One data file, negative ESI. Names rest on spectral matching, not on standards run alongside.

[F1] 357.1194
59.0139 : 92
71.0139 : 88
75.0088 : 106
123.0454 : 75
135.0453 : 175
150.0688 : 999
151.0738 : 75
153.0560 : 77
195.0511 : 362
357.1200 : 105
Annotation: Ion C16H21O9-, likely [M-H]- of C16H22O9; structure open. Estimated probability 0.97. Energy setting: 27.5.
Annotated peaks: m/z 59.0139 C2H3O2-; m/z 71.0139 C3H3O2-; m/z 75.0088 C2H3O3-; m/z 123.0454 C7H7O2-; m/z 135.0453 C8H7O2-; m/z 150.0688 C9H10O2-•; m/z 153.0560 C8H9O3-; m/z 195.0511 C6H11O7-; m/z 357.1200 precursor

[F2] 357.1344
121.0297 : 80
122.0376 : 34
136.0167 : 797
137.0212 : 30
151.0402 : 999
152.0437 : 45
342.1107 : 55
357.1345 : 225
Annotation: C20H22O6, seen as [M-H]-. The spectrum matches pinoresinol, COc1cc(C2OCC3C(c4ccc(O)c(OC)c4)OCC23)ccc1O (MSI level 2). Belongs to Lignans, neolignans and related compounds / Furanoid lignans. Energy setting: 27.5.
Annotated peaks: m/z 121.0297 C7H5O2- (piece *c1ccc(O)c(OC)c1); m/z 136.0167 C7H4O3-•; m/z 151.0402 C8H7O3-; m/z 357.1345 precursor

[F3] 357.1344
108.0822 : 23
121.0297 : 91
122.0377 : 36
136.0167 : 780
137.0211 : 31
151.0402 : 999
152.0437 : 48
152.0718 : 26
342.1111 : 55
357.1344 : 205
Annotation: [M-H]- of pinoresinol (C20H22O6); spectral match. COc1cc(C2OCC3C(c4ccc(O)c(OC)c4)OCC23)ccc1O. (Lignans, neolignans and related compounds / Furanoid lignans). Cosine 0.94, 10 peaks. Energy setting: 27.5.
Annotated peaks: m/z 121.0297 C7H5O2- (piece *c1ccc(O)c(OC)c1); m/z 136.0167 C7H4O3-•; m/z 151.0402 C8H7O3-; m/z 357.1344 precursor

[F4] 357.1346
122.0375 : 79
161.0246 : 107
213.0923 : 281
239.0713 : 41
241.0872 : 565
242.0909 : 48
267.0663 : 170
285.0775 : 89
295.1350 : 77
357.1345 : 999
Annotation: Ion C20H21O6-, likely [M-H]- of C20H22O6; structure open. Estimated probability 0.99. Energy setting: 27.5.
Annotated peaks: m/z 122.0375 C7H6O2-•; m/z 161.0246 C9H5O3-; m/z 213.0923 C14H13O2-; m/z 239.0713 C15H11O3-; m/z 241.0872 C15H13O3-; m/z 267.0663 C16H11O4- (loss of C4H10O2); m/z 285.0775 C16H13O5- (loss of C4H8O); m/z 295.1350 C19H19O3- (loss of CH2O3); m/z 357.1345 precursor

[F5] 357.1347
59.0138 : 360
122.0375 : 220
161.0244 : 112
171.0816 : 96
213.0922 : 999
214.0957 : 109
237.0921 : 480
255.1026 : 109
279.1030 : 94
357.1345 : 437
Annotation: Ion C20H21O6-, likely [M-H]- of C20H22O6; structure open. Estimated probability 0.83. Energy setting: 27.5.
Annotated peaks: m/z 59.0138 C2H3O2-; m/z 122.0375 C7H6O2-•; m/z 161.0244 C9H5O3-; m/z 171.0816 C12H11O-; m/z 213.0922 C14H13O2-; m/z 237.0921 C16H13O2-; m/z 255.1026 C16H15O3-; m/z 279.1030 C18H15O3- (loss of C2H6O3); m/z 357.1345 precursor

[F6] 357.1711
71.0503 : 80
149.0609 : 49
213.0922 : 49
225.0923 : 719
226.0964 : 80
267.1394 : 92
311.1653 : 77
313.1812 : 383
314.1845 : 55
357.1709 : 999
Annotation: The ion is C21H25O5-. Likely class: Stilbenes. Estimated probability 1.00. Energy setting: 27.5.
Annotated peaks: m/z 71.0503 C4H7O-; m/z 149.0609 C9H9O2-; m/z 213.0922 C14H13O2-; m/z 225.0923 C15H13O2-; m/z 267.1394 C18H19O2- (loss of C3H6O3); m/z 311.1653 C20H23O3- (loss of CH2O2); m/z 313.1812 C20H25O3- (loss of CO2); m/z 357.1709 precursor

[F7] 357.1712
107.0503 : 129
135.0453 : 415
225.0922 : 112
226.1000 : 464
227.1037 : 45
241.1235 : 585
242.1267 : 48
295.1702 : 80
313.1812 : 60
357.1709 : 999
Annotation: The ion is C21H25O5-. Estimated probability 1.00. Energy setting: 27.5.
Annotated peaks: m/z 107.0503 C7H7O-; m/z 135.0453 C8H7O2-; m/z 225.0922 C15H13O2-; m/z 226.1000 C15H14O2-•; m/z 241.1235 C16H17O2-; m/z 295.1702 C20H23O2- (loss of CH2O3); m/z 313.1812 C20H25O3- (loss of CO2); m/z 357.1709 precursor

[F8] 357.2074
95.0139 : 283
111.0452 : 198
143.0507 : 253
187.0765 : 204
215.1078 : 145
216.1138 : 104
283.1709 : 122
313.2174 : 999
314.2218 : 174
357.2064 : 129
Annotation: The ion is C22H29O4-. Estimated probability 1.00. Energy setting: 27.5.
Annotated peaks: m/z 95.0139 C5H3O2-; m/z 111.0452 C6H7O2-; m/z 143.0507 C10H7O-; m/z 187.0765 C12H11O2-; m/z 215.1078 C14H15O2-; m/z 283.1709 C19H23O2- (loss of C3H6O2); m/z 313.2174 C21H29O2- (loss of CO2); m/z 357.2064 precursor

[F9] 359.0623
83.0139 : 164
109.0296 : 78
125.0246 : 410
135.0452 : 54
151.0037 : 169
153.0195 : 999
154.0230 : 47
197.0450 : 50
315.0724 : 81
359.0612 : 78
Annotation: Ion C14H15O11-, likely [M-H]- of C14H16O11; structure open. Likely class: Organooxygen compounds. Estimated probability 1.00. Energy setting: 27.5.
Annotated peaks: m/z 83.0139 C4H3O2-; m/z 109.0296 C6H5O2-; m/z 125.0246 C6H5O3-; m/z 135.0452 C8H7O2-; m/z 153.0195 C7H5O4-; m/z 197.0450 C9H9O5-; m/z 315.0724 C13H15O9- (loss of CO2); m/z 359.0612 precursor
Ranked candidates for C14H16O11 [M-H]-: O=C(O)C(=O)c1c(O)cc(OC2OC(CO)C(O)C(O)C2O)cc1O (in silico): 9%; O=C(O)C(=O)c1c(O)cc(O)cc1OC1OC(CO)C(O)C(O)C1O (in silico): 4%; not listed: 87%

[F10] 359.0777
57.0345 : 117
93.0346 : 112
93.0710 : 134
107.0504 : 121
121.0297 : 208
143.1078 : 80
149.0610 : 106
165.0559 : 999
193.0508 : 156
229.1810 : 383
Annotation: Ion C18H15O8-, likely [M-H]- of C18H16O8; structure open. Estimated probability 0.98. Energy setting: 27.5.
Annotated peaks: m/z 57.0345 C3H5O-; m/z 93.0346 C6H5O-; m/z 93.0710 C7H9-; m/z 107.0504 C7H7O-; m/z 121.0297 C7H5O2-; m/z 149.0610 C9H9O2-; m/z 165.0559 C9H9O3-; m/z 193.0508 C10H9O4-

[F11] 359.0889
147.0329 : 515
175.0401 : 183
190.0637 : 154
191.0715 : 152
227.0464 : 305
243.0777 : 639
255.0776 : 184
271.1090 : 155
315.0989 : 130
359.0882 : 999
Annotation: Ion C17H15N2O7-, likely [M-H]- of C17H16N2O7; structure open. Estimated probability 0.99. Energy setting: 27.5.
Annotated peaks: m/z 147.0329 C8H5NO2-•; m/z 175.0401 C10H7O3-; m/z 190.0637 C11H10O3-•; m/z 191.0715 C11H11O3-; m/z 227.0464 C12H7N2O3-; m/z 243.0777 C13H11N2O3-; m/z 255.0776 C14H11N2O3-; m/z 271.1090 C15H15N2O3- (loss of C2O4); m/z 315.0989 C16H15N2O5- (loss of CO2); m/z 359.0882 precursor

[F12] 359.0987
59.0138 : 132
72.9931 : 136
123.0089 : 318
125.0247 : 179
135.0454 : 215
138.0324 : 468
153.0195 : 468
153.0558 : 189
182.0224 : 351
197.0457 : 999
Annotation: Ion C15H19O10-, likely [M-H]- of C15H20O10; structure open. Estimated probability 0.93. Energy setting: 27.5.
Annotated peaks: m/z 59.0138 C2H3O2-; m/z 72.9931 C2HO3-; m/z 125.0247 C6H5O3-; m/z 135.0454 C8H7O2-; m/z 138.0324 C7H6O3-•; m/z 153.0195 C7H5O4-; m/z 153.0558 C8H9O3-; m/z 182.0224 C8H6O5-•; m/z 197.0457 C9H9O5-

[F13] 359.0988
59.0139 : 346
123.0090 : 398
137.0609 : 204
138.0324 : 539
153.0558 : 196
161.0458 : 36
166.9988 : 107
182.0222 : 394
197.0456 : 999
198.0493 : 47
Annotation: Ion C15H19O10-, likely [M-H]- of C15H20O10; structure open. Likely class: Tannins. Estimated probability 0.98. Energy setting: 27.5.
Annotated peaks: m/z 59.0139 C2H3O2-; m/z 137.0609 C8H9O2-; m/z 138.0324 C7H6O3-•; m/z 153.0558 C8H9O3-; m/z 182.0222 C8H6O5-•; m/z 197.0456 C9H9O5-

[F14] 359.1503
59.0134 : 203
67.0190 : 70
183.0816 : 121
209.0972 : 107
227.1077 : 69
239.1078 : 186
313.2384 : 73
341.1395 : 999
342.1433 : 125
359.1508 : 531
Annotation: Ion C20H23O6-, likely [M-H]- of C20H24O6; structure open. Estimated probability 0.98. Energy setting: 27.5.
Annotated peaks: m/z 59.0134 C2H3O2-; m/z 67.0190 C4H3O-; m/z 183.0816 C13H11O-; m/z 209.0972 C15H13O-; m/z 227.1077 C15H15O2-; m/z 239.1078 C16H15O2-; m/z 341.1395 C20H21O5- (loss of H2O); m/z 359.1508 precursor

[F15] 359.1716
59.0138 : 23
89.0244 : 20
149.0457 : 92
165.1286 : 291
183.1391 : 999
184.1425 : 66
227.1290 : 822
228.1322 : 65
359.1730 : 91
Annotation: The ion is C17H27O8-. Estimated probability 0.97. Energy setting: 27.5.
Annotated peaks: m/z 149.0457 C5H9O5-; m/z 165.1286 C11H17O-; m/z 183.1391 C11H19O2-; m/z 227.1290 C12H19O4-; m/z 359.1730 precursor

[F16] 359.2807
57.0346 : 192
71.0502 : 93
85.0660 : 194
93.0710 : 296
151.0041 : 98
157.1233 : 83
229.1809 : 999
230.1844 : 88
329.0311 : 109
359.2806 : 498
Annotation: Ion C20H39O5-, likely [M-H]- of C20H40O5; structure open. Estimated probability 0.88. Energy setting: 27.5.
Annotated peaks: m/z 57.0346 C3H5O-; m/z 71.0502 C4H7O-; m/z 85.0660 C5H9O-; m/z 93.0710 C7H9-; m/z 157.1233 C9H17O2-; m/z 229.1809 C13H25O3-; m/z 359.2806 precursor

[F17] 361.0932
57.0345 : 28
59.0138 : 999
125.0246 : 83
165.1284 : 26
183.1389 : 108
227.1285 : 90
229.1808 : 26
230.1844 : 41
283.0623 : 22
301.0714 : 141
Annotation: The ion is C18H17O8-. Estimated probability 0.99. Energy setting: 27.5.
Annotated peaks: m/z 59.0138 C2H3O2-; m/z 125.0246 C6H5O3-; m/z 301.0714 C16H13O6- (loss of C2H4O2)

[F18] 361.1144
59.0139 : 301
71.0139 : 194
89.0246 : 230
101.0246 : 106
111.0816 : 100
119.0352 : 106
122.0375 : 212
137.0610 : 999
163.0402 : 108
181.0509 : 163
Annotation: Ion C15H21O10-, likely [M-H]- of C15H22O10; structure open. Estimated probability 0.99. Energy setting: 27.5.
Annotated peaks: m/z 59.0139 C2H3O2-; m/z 71.0139 C3H3O2-; m/z 89.0246 C3H5O3-; m/z 101.0246 C4H5O3-; m/z 111.0816 C7H11O-; m/z 119.0352 C4H7O4-; m/z 122.0375 C7H6O2-•; m/z 137.0610 C8H9O2-; m/z 163.0402 C9H7O3-; m/z 181.0509 C9H9O4-

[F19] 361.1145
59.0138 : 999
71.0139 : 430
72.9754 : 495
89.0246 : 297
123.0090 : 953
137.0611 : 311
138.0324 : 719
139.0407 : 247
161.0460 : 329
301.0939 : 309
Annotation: The ion is C15H21O10-. Likely class: Organooxygen compounds. Estimated probability 1.00. Energy setting: 27.5.
Annotated peaks: m/z 59.0138 C2H3O2-; m/z 71.0139 C3H3O2-; m/z 89.0246 C3H5O3-; m/z 137.0611 C8H9O2-; m/z 138.0324 C7H6O3-•; m/z 139.0407 C7H7O3-; m/z 161.0460 C6H9O5-; m/z 301.0939 C13H17O8- (loss of C2H4O2)

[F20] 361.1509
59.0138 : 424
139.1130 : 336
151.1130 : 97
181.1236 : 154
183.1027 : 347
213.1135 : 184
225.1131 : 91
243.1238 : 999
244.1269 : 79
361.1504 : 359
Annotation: Ion C16H25O9-, likely [M-H]- of C16H26O9; structure open. Estimated probability 0.94. Energy setting: 27.5.
Annotated peaks: m/z 59.0138 C2H3O2-; m/z 139.1130 C9H15O-; m/z 151.1130 C10H15O-; m/z 181.1236 C11H17O2-; m/z 183.1027 C10H15O3-; m/z 213.1135 C11H17O4-; m/z 225.1131 C12H17O4-; m/z 243.1238 C12H19O5-; m/z 361.1504 precursor

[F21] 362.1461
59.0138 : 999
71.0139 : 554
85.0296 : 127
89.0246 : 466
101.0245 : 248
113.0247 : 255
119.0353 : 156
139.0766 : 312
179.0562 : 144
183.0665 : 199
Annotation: The ion is C15H24NO9-. Estimated probability 0.96. Energy setting: 27.5.
Annotated peaks: m/z 59.0138 C2H3O2-; m/z 71.0139 C3H3O2-; m/z 85.0296 C4H5O2-; m/z 89.0246 C3H5O3-; m/z 101.0245 C4H5O3-; m/z 113.0247 C5H5O3-; m/z 119.0353 C4H7O4-; m/z 139.0766 C8H11O2-; m/z 179.0562 C6H11O6-; m/z 183.0665 C9H11O4-

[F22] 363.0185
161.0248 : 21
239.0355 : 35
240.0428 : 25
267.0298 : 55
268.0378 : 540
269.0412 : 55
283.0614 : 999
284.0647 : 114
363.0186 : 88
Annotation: Ion C16H11O8S-, likely [M-H]- of C16H12O8S; structure open. Estimated probability 0.99. Energy setting: 27.5.
Annotated peaks: m/z 268.0378 C15H8O5-•; m/z 283.0614 C16H11O5- (loss of SO3); m/z 363.0186 precursor

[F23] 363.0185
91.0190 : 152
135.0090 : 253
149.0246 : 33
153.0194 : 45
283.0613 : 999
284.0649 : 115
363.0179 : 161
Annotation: Ion C16H11O8S-, likely [M-H]- of C16H12O8S; structure open. Estimated probability 0.74. Energy setting: 27.5.
Annotated peaks: m/z 153.0194 C7H5O4-; m/z 283.0613 C16H11O5- (loss of SO3); m/z 363.0179 precursor

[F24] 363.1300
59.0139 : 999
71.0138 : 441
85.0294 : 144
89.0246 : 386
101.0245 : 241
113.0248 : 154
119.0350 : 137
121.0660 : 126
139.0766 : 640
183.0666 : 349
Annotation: Ion C15H23O10-, likely [M-H]- of C15H24O10; structure open. Estimated probability 0.95. Energy setting: 27.5.
Annotated peaks: m/z 59.0139 C2H3O2-; m/z 71.0138 C3H3O2-; m/z 85.0294 C4H5O2-; m/z 89.0246 C3H5O3-; m/z 101.0245 C4H5O3-; m/z 113.0248 C5H5O3-; m/z 119.0350 C4H7O4-; m/z 121.0660 C8H9O-; m/z 139.0766 C8H11O2-; m/z 183.0666 C9H11O4-

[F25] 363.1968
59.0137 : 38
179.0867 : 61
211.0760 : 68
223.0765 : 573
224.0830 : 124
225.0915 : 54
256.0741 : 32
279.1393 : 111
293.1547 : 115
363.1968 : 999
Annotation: Ion C24H27O3-, likely [M-H]- of C24H28O3; structure open. Estimated probability 1.00. Energy setting: 27.5.
Annotated peaks: m/z 59.0137 C2H3O2-; m/z 179.0867 C14H11-; m/z 211.0760 C14H11O2-; m/z 223.0765 C15H11O2-; m/z 225.0915 C15H13O2-; m/z 279.1393 C19H19O2- (loss of C5H8O); m/z 293.1547 C20H21O2- (loss of C4H6O); m/z 363.1968 precursor
Ranked candidates for C24H28O3 [M-H]-: C=C(C)C(O)CCC(C)=CCc1c(O)cc(C=Cc2ccccc2)cc1O (in silico): 19%; not listed: 81%

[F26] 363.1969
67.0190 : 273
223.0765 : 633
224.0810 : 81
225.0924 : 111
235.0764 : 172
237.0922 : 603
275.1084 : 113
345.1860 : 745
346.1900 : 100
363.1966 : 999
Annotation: Ion C24H27O3-, likely [M-H]- of C24H28O3; structure open. Estimated probability 1.00. Energy setting: 27.5.
Annotated peaks: m/z 67.0190 C4H3O-; m/z 223.0765 C15H11O2-; m/z 225.0924 C15H13O2-; m/z 235.0764 C16H11O2-; m/z 237.0922 C16H13O2-; m/z 275.1084 C19H15O2- (loss of C5H12O); m/z 345.1860 C24H25O2- (loss of H2O); m/z 363.1966 precursor
Ranked candidates for C24H28O3 [M-H]-: CC(C)=CCCC1(C)Oc2cc(C=Cc3ccccc3)cc(O)c2CC1O (in silico): 13%; not listed: 87%

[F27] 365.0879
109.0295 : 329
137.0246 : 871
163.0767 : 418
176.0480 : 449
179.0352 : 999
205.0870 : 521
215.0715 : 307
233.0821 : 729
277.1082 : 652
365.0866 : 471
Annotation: Ion C17H17O9-, likely [M-H]- of C17H18O9; structure open. Estimated probability 0.81. Energy setting: 27.5.
Annotated peaks: m/z 109.0295 C6H5O2-; m/z 137.0246 C7H5O3-; m/z 163.0767 C10H11O2-; m/z 176.0480 C10H8O3-•; m/z 179.0352 C9H7O4-; m/z 205.0870 C12H13O3-; m/z 215.0715 C13H11O3-; m/z 233.0821 C13H13O4-; m/z 277.1082 C15H17O5- (loss of C2O4); m/z 365.0866 precursor

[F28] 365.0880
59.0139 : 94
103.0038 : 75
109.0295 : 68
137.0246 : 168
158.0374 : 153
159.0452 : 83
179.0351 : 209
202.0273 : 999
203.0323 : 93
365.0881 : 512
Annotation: [M-H]- of C17H18O9. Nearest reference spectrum 1-hydroxy-4-[(2S,3R,4S,5S,6R)-3,4,5-trihydroxy-6-(hydroxymethyl)oxan-2-yl]oxynaphthalene-2-carboxylic acid, O=C(O)c1cc(OC2OC(CO)C(O)C(O)C2O)c2ccccc2c1O; the fit is partial, so an isomer is as likely. Compound class: Organic oxygen compounds > Organooxygen compounds. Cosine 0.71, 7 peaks. Energy setting: 27.5.
Annotated peaks: m/z 158.0374 C10H6O2-•; m/z 159.0452 C10H7O2-; m/z 202.0273 C11H6O4-•; m/z 365.0881 precursor

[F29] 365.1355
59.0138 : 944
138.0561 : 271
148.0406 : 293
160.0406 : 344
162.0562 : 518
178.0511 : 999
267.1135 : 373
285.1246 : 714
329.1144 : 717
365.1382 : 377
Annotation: Formula C17H22N2O7 ([M-H]-), rings plus double bonds: 8. No structure assigned. Energy setting: 27.5.
Annotated peaks: m/z 59.0138 C2H3O2-; m/z 138.0561 C7H8NO2-; m/z 148.0406 C8H6NO2-; m/z 160.0406 C9H6NO2-; m/z 162.0562 C9H8NO2-; m/z 178.0511 C9H8NO3-; m/z 267.1135 C16H15N2O2- (loss of CH6O5); m/z 285.1246 C16H17N2O3- (loss of CH4O4); m/z 329.1144 C17H17N2O5- (loss of 2 H2O); m/z 365.1382 precursor

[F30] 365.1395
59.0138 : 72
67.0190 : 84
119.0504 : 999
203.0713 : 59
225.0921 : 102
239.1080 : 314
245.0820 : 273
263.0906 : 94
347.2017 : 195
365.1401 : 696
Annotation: The ion is C22H21O5-. Estimated probability 0.99. Energy setting: 27.5.
Annotated peaks: m/z 59.0138 C2H3O2-; m/z 67.0190 C4H3O-; m/z 119.0504 C8H7O-; m/z 203.0713 C12H11O3-; m/z 225.0921 C15H13O2-; m/z 239.1080 C16H15O2-; m/z 245.0820 C14H13O4-; m/z 365.1401 precursor

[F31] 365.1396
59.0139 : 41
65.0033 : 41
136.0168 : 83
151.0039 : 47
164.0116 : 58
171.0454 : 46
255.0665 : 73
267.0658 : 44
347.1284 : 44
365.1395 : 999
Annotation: The ion is C22H21O5-. Estimated probability 1.00. Energy setting: 27.5.
Annotated peaks: m/z 59.0139 C2H3O2-; m/z 65.0033 C4HO-; m/z 136.0168 C7H4O3-•; m/z 171.0454 C11H7O2-; m/z 255.0665 C15H11O4-; m/z 267.0658 C16H11O4- (loss of C6H10O); m/z 347.1284 C22H19O4- (loss of H2O); m/z 365.1395 precursor

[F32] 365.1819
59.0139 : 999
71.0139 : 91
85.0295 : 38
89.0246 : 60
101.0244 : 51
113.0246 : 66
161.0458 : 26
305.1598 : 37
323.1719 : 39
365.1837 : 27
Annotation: The ion is C16H29O9-. Likely class: Fatty Acyls. Estimated probability 1.00. Energy setting: 27.5.
Annotated peaks: m/z 59.0139 C2H3O2-; m/z 71.0139 C3H3O2-; m/z 89.0246 C3H5O3-; m/z 101.0244 C4H5O3-; m/z 113.0246 C5H5O3-; m/z 365.1837 precursor

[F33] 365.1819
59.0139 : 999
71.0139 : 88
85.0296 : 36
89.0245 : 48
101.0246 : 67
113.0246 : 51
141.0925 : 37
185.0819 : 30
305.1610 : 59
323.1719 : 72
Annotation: The ion is C16H29O9-. Likely class: Fatty Acyls. Estimated probability 1.00. Energy setting: 27.5.
Annotated peaks: m/z 59.0139 C2H3O2-; m/z 71.0139 C3H3O2-; m/z 89.0245 C3H5O3-; m/z 101.0246 C4H5O3-; m/z 113.0246 C5H5O3-; m/z 305.1610 C14H25O7- (loss of C2H4O2); m/z 323.1719 C14H27O8- (loss of C2H2O)

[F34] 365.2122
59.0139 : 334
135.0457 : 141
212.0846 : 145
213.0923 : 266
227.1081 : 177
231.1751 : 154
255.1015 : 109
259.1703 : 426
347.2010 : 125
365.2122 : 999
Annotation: Ion C24H29O3-, likely [M-H]- of C24H30O3; structure open. Likely class: Stilbenes. Estimated probability 1.00. Energy setting: 27.5.
Annotated peaks: m/z 59.0139 C2H3O2-; m/z 135.0457 C8H7O2-; m/z 212.0846 C14H12O2-•; m/z 213.0923 C14H13O2-; m/z 227.1081 C15H15O2-; m/z 231.1751 C16H23O-; m/z 259.1703 C17H23O2-; m/z 365.2122 precursor
Ranked candidates for C24H30O3 [M-H]-: CC(C)=CCCC1(C)Oc2cc(O)cc(CCc3ccccc3)c2CC1O: 21%; C=C(CCC=C(C)C)C(O)Cc1c(O)cc(O)cc1CCc1ccccc1: 17%; not listed: 62%

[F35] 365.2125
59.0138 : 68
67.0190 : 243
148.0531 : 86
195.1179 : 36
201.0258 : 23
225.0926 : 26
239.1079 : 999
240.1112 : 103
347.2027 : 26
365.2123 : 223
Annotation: Ion C24H29O3-, likely [M-H]- of C24H30O3; structure open. Estimated probability 0.99. Energy setting: 27.5.
Annotated peaks: m/z 59.0138 C2H3O2-; m/z 67.0190 C4H3O-; m/z 239.1079 C16H15O2-; m/z 365.2123 precursor
Ranked candidates for C24H30O3 [M-H]-: CC(C)=CCCC(C)(O)C1Cc2c(O)cc(CCc3ccccc3)cc2O1 (in silico): 9%; CC(C)=CCCC1(C)Oc2cc(O)cc(CCc3ccccc3)c2CC1O: 7%; not listed: 84%

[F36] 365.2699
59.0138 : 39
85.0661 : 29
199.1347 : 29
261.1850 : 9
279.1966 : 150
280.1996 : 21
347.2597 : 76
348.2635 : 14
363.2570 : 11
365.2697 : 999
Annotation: The ion is C22H37O4-. Estimated probability 1.00. Energy setting: 27.5.
Annotated peaks: m/z 59.0138 C2H3O2-; m/z 85.0661 C5H9O-; m/z 199.1347 C11H19O3-; m/z 279.1966 C17H27O3- (loss of C5H10O); m/z 347.2597 C22H35O3- (loss of H2O); m/z 365.2697 precursor

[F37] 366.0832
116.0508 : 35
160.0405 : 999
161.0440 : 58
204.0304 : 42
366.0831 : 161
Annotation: Ion C16H16NO9-, likely [M-H]- of C16H17NO9; structure open. Estimated probability 1.00. Energy setting: 27.5.
Annotated peaks: m/z 160.0405 C9H6NO2-; m/z 204.0304 C10H6NO4-; m/z 366.0831 precursor
Ranked candidates for C16H17NO9 [M-H]-: Xanthurenate-8-O-glucoside, O=C(O)c1cc(O)c2cccc(OC3OC(CO)C(O)C(O)C3O)c2n1: 35%; Zeanoside B, O=C(O)c1cc(=O)[nH]c2c(OC3OC(CO)C(O)C(O)C3O)cccc12: 16%; O=C(O)c1cc(OC2OC(CO)C(O)C(O)C2O)nc2c(O)cccc12 (in silico): 3%; not listed: 46%

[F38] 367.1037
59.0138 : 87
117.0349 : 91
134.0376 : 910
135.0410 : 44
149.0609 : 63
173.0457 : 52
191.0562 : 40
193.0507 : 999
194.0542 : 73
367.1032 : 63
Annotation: 3-O-Feruloylquinic acid, C17H20O9, [M-H]-, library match (level 2). SMILES COc1cc(C=CC(=O)OC2CC(O)(C(=O)O)CC(O)C2O)ccc1O. (Organic oxygen compounds > Organooxygen compounds). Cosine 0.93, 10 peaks. Energy setting: 27.5.
Annotated peaks: m/z 117.0349 C8H5O-; m/z 134.0376 C8H6O2-•; m/z 149.0609 C9H9O2- (piece *C=Cc1ccc(O)c(OC)c1); m/z 173.0457 C7H9O5- (piece *C1CC(O)(C(=O)O)CC(O)C1O); m/z 191.0562 C7H11O6- quinate; m/z 193.0507 C10H9O4- (piece *OC(=O)C=Cc1ccc(O)c(OC)c1); m/z 367.1032 precursor

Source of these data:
Species named by the depositors: Amorpha fruticosa
Instrument: Q Exactive
Project: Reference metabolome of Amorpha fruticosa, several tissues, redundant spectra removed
